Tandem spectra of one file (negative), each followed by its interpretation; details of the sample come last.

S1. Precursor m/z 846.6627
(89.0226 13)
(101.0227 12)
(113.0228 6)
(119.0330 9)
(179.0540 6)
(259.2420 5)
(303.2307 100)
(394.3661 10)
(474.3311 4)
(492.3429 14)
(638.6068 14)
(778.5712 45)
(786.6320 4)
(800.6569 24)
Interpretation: The ion is C47H92NO11-. Likely class: Fatty Acyls. Elutes at 12.3 min. CE 25.
Assigned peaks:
  800.6569: C46H90NO9- (loss of CH2O2)
  394.3661: C25H48NO2-
  303.2307: C20H31O2-
  259.2420: C19H31-
  179.0540: C6H11O6-
  113.0228: C5H5O3-
  101.0227: C4H5O3-

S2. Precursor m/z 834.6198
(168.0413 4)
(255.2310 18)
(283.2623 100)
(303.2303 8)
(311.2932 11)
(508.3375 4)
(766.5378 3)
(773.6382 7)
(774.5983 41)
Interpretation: Level 3: PC 18:0_18:0 | C44H88NO8P | [M+HCOO]-. Elutes at 12.3 min. CE 25.
Assigned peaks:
  774.5983: C43H85NO8P- (loss of C2H4O2)
  508.3375: C25H51NO7P-
  311.2932: C20H39O2-
  303.2303: C20H31O2-
  283.2623: C18H35O2-
  255.2310: C16H31O2-
  168.0413: C4H11NO4P-

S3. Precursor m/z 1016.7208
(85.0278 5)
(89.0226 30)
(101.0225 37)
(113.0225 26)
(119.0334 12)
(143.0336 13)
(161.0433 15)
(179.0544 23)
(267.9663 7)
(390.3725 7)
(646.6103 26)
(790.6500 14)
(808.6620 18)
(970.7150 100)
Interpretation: The ion is C55H102NO15-. Likely class: Sphingolipids. Elutes at 12.3 min. CE 25.
Assigned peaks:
  970.7150: C54H100NO13- (loss of CH2O2)
  808.6620: C48H90NO8-
  790.6500: C48H88NO7-
  646.6103: C42H80NO3-
  179.0544: C6H11O6-
  161.0433: C6H9O5-
  143.0336: C6H7O4-
  119.0334: C4H7O4-

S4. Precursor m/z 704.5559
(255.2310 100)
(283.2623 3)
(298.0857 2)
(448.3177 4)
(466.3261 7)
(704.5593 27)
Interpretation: The ion is C39H79NO7P-. Likely class: Glycerophospholipids. Elutes at 12.3 min. CE 25.
Assigned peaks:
  704.5593: precursor
  466.3261: C23H49NO6P-
  448.3177: C23H47NO5P-
  255.2310: C16H31O2-

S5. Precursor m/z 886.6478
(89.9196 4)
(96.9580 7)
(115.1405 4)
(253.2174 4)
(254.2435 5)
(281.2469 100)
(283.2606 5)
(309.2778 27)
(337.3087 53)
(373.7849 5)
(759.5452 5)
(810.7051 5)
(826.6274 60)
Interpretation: [M+HCOO]- of PC 40:2, C48H92NO8P (rule-based lipid annotation). Elutes at 12.4 min. CE 25.
Assigned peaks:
  826.6274: C47H89NO8P- (loss of C2H4O2)
  337.3087: C22H41O2-
  309.2778: C20H37O2-
  281.2469: C18H33O2-

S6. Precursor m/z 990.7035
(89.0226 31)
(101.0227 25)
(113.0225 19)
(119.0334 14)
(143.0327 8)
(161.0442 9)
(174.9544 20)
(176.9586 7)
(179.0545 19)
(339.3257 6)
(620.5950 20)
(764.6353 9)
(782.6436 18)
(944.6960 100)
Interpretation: The ion is C53H100NO15-. Likely class: Sphingolipids. Elutes at 12.4 min. CE 25.
Assigned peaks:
  944.6960: C52H98NO13- (loss of CH2O2)
  782.6436: C46H88NO8-
  764.6353: C46H86NO7-
  620.5950: C40H78NO3-
  179.0545: C6H11O6-
  161.0442: C6H9O5-
  119.0334: C4H7O4-
  101.0227: C4H5O3-

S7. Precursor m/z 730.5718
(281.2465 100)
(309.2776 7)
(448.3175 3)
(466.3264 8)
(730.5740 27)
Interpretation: The ion is C41H81NO7P-. Likely class: Glycerophospholipids. Elutes at 12.4 min. CE 25.
Assigned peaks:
  730.5740: precursor
  466.3264: C23H49NO6P-
  309.2776: C20H37O2-
  281.2465: C18H33O2-

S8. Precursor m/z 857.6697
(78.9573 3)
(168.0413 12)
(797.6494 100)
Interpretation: The ion is C48H94N2O8P-. Likely class: Sphingolipids. Elutes at 12.4 min. CE 25.
Assigned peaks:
  797.6494: C46H90N2O6P- (loss of C2H4O2)
  168.0413: C4H11NO4P-

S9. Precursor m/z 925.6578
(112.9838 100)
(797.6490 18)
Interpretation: The ion is C49H95N2NaO10P-. This ion alone may not settle the call. Elutes at 12.4 min. CE 25.
Assigned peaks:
  797.6490: C46H90N2O6P- (loss of C3H5NaO4)
  112.9838: C2H2NaO4-

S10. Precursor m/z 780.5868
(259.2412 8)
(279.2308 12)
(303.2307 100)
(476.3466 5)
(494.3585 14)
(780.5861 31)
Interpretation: Likely formula C45H84NO7P ([M-H]-, ion C45H83NO7P-). Likely class: Glycerophospholipids. Elutes at 12.4 min. CE 25.
Assigned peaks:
  780.5861: precursor
  494.3585: C25H53NO6P-
  476.3466: C25H51NO5P-
  303.2307: C20H31O2-
  279.2308: C18H31O2-
  259.2412: C19H31-

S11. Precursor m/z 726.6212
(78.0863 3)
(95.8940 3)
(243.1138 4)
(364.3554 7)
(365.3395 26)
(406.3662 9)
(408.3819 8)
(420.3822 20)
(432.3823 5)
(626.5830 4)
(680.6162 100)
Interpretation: The ion is C43H84NO7-. Likely class: Sphingolipids. Elutes at 12.5 min. CE 25.
Assigned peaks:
  680.6162: C42H82NO5- (loss of CH2O2)
  420.3822: C27H50NO2-
  408.3819: C26H50NO2-
  406.3662: C26H48NO2-
  365.3395: C24H45O2-
  364.3554: C24H46NO-

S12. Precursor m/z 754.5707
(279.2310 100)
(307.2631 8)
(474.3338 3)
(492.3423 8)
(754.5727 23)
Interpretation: [M-H]- of PE O-38:3, C43H82NO7P. Elutes at 12.5 min. CE 25.
Assigned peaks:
  754.5727: precursor
  492.3423: C25H51NO6P-
  279.2310: C18H31O2-

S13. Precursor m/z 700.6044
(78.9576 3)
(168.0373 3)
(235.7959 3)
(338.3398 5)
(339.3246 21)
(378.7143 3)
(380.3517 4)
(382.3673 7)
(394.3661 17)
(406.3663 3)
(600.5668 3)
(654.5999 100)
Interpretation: The ion is C41H82NO7-. Likely class: Sphingolipids. Elutes at 12.5 min. CE 25.
Assigned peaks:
  654.5999: C40H80NO5- (loss of CH2O2)
  394.3661: C25H48NO2-
  382.3673: C24H48NO2-
  339.3246: C22H43O2-
  338.3398: C22H44NO-

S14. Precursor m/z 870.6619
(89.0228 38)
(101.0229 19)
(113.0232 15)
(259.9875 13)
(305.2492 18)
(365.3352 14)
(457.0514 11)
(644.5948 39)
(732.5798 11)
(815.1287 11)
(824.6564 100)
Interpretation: The ion is C49H92NO11-. Elutes at 12.5 min. CE 25.
Assigned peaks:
  824.6564: C48H90NO9- (loss of CH2O2)
  644.5948: C42H78NO3-
  113.0232: C5H5O3-
  101.0229: C4H5O3-
  89.0228: C3H5O3-

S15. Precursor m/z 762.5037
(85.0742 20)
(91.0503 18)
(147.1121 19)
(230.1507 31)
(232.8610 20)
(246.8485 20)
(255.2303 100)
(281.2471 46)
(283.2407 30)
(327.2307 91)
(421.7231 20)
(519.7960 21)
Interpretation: Likely formula C43H74NO8P ([M-H]-, ion C43H73NO8P-). Likely class: Glycerophospholipids. Elutes at 12.5 min. CE 25.
Assigned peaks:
  327.2307: C22H31O2-
  283.2407: C21H31-
  281.2471: C18H33O2-
  255.2303: C16H31O2-

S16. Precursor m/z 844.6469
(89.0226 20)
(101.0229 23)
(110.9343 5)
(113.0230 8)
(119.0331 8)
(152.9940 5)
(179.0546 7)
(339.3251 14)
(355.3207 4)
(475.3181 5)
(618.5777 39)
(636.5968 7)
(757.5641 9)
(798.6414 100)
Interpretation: The ion is C47H90NO11-. Elutes at 12.5 min. CE 25.
Assigned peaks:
  798.6414: C46H88NO9- (loss of CH2O2)
  618.5777: C40H76NO3-
  339.3251: C22H43O2-
  179.0546: C6H11O6-
  119.0331: C4H7O4-
  113.0230: C5H5O3-
  101.0229: C4H5O3-

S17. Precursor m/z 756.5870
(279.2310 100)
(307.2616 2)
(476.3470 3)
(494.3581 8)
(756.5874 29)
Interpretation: Likely formula C43H84NO7P ([M-H]-, ion C43H83NO7P-). Likely class: Glycerophospholipids. Elutes at 12.6 min. CE 25.
Assigned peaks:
  756.5874: precursor
  494.3581: C25H53NO6P-
  279.2310: C18H31O2-

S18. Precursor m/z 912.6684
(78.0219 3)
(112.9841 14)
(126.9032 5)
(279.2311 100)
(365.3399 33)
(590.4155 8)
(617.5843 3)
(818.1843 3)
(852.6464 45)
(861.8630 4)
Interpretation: Fragments are those of a phosphatidylcholine. Mass fits PC 18:2_24:1, C50H94NO8P, as [M+HCOO]-. Elutes at 12.6 min. CE 25.
Assigned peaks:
  590.4155: C31H61NO7P-
  365.3399: C24H45O2-
  279.2311: C18H31O2-

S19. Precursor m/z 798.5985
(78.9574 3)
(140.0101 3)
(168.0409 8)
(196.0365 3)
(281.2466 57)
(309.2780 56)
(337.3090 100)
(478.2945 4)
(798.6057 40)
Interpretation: Level 3: PE 40:2 | C45H86NO8P | [M-H]-. Elutes at 12.7 min. CE 25.
Assigned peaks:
  337.3090: C22H41O2-
  309.2780: C20H37O2-
  281.2466: C18H33O2-
  168.0409: C4H11NO4P-

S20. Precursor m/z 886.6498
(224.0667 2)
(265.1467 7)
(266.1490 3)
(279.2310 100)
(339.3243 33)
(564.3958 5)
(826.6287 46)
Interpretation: Lipid: PC 18:2_22:0 (C48H92NO8P, [M+HCOO]-). Elutes at 12.7 min. CE 25.
Assigned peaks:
  826.6287: C47H89NO8P- (loss of C2H4O2)
  339.3243: C22H43O2-
  279.2310: C18H31O2-

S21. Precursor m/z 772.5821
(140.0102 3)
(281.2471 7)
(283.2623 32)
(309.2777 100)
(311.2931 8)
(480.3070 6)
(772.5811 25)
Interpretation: [M-H]- of PE 18:0_20:1, C43H84NO8P (rule-based lipid annotation). Elutes at 12.7 min. CE 25.
Assigned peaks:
  772.5811: precursor
  480.3070: C23H47NO7P-
  311.2931: C20H39O2-
  309.2777: C20H37O2-
  283.2623: C18H35O2-
  281.2471: C18H33O2-

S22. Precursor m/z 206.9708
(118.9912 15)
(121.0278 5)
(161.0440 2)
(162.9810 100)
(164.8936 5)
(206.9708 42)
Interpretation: No confident match or formula. Elutes at 12.7 min. CE 25.

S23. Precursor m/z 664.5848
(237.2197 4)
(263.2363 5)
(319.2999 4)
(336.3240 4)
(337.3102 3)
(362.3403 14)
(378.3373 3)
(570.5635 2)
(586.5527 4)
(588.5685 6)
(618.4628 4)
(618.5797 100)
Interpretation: The ion is C41H78NO5-. Elutes at 12.7 min. CE 25.
Assigned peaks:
  618.5797: C40H76NO3- (loss of CH2O2)
  588.5685: C39H74NO2- (loss of C2H4O3)
  362.3403: C24H44NO-
  263.2363: C18H31O-
  237.2197: C16H29O-

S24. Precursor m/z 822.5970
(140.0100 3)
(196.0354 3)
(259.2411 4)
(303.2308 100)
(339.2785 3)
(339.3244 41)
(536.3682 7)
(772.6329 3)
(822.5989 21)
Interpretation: Fragments are those of a phosphatidylethanolamine. Mass fits PE 20:4_22:0, C47H86NO8P, as [M-H]-. Elutes at 12.8 min. CE 25.
Assigned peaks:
  822.5989: precursor
  536.3682: C27H55NO7P-
  339.3244: C22H43O2-
  303.2308: C20H31O2-
  259.2411: C19H31-

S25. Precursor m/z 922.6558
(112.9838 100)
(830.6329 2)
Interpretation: The ion is C50H93NNaO12-. This ion alone may not settle the call. Elutes at 12.8 min. CE 25.
Assigned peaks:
  112.9838: C2H2NaO4-

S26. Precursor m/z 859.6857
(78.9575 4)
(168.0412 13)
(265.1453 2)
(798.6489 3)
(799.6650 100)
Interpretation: sphingomyelin; SM 42:1;O2; C47H95N2O6P; [M+HCOO]-. Elutes at 12.8 min. CE 25.
Assigned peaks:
  799.6650: C46H92N2O6P- (loss of C2H4O2)
  168.0412: C4H11NO4P-

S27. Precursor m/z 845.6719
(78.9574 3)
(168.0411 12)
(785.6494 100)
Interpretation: Likely formula C46H93N2O6P ([M+HCOO]-, ion C47H94N2O8P-). Likely class: Sphingolipids. Elutes at 12.8 min. CE 25.
Assigned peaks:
  785.6494: C45H90N2O6P- (loss of C2H4O2)
  168.0411: C4H11NO4P-

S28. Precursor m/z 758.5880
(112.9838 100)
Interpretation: The ion is C44H81NNaO7-. This ion alone may not settle the call. Elutes at 12.8 min. CE 25.
Assigned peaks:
  112.9838: C2H2NaO4-

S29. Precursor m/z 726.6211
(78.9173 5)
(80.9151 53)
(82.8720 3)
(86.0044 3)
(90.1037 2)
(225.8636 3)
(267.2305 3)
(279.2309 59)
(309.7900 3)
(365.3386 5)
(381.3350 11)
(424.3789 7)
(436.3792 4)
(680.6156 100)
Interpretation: The ion is C43H84NO7-. Likely class: Sphingolipids. Elutes at 12.8 min. CE 25.
Assigned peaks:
  680.6156: C42H82NO5- (loss of CH2O2)
  381.3350: C24H45O3-
  365.3386: C24H45O2-
  279.2309: C18H31O2-

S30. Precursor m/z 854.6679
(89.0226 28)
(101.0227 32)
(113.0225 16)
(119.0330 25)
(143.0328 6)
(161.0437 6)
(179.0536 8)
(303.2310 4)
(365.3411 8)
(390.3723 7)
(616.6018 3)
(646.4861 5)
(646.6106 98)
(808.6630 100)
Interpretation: The ion is C49H92NO10-. Elutes at 12.8 min. CE 25.
Assigned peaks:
  808.6630: C48H90NO8- (loss of CH2O2)
  646.6106: C42H80NO3-
  646.4861: C35H68NO9-
  390.3723: C26H48NO-
  161.0437: C6H9O5-
  101.0227: C4H5O3-

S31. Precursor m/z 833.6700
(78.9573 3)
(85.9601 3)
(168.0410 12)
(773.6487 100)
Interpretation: [M+HCOO]- of SM 40:0;O2, C45H93N2O6P. Elutes at 12.8 min. CE 25.
Assigned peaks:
  773.6487: C44H90N2O6P- (loss of C2H4O2)
  168.0410: C4H11NO4P-

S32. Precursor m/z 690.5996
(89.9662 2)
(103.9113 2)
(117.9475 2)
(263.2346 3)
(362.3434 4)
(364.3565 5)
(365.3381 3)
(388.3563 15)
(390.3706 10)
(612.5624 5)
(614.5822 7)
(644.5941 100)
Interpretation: The ion is C43H80NO5-. Elutes at 12.9 min. CE 25.
Assigned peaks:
  644.5941: C42H78NO3- (loss of CH2O2)
  614.5822: C41H76NO2- (loss of C2H4O3)
  390.3706: C26H48NO-
  388.3563: C26H46NO-
  364.3565: C24H46NO-

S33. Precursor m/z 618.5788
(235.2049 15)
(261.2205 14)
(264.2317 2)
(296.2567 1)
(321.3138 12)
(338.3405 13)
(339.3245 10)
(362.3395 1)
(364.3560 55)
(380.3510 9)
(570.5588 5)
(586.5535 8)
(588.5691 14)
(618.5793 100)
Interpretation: The ion is C40H76NO3-. Elutes at 12.9 min. CE 25.
Assigned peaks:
  618.5793: precursor
  588.5691: C39H74NO2- (loss of CH2O)
  586.5535: C39H72NO2- (loss of CH4O)
  570.5588: C39H72NO- (loss of CH4O2)
  380.3510: C24H46NO2-
  364.3560: C24H46NO-
  339.3245: C22H43O2-
  338.3405: C22H44NO-
  321.3138: C22H41O-
  264.2317: C17H30NO-
  261.2205: C18H29O-
  235.2049: C16H27O-

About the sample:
Instrument: Thermo Q Exactive Plus Orbitrap
Method: negative mode, reversed phase C18
Run type: pooled QC
Sample: material: Liver; chromatography: Reversed phase; ACQUITY UPLC CSH C18 (100 x 2.1mm,1.7um)
Dataset: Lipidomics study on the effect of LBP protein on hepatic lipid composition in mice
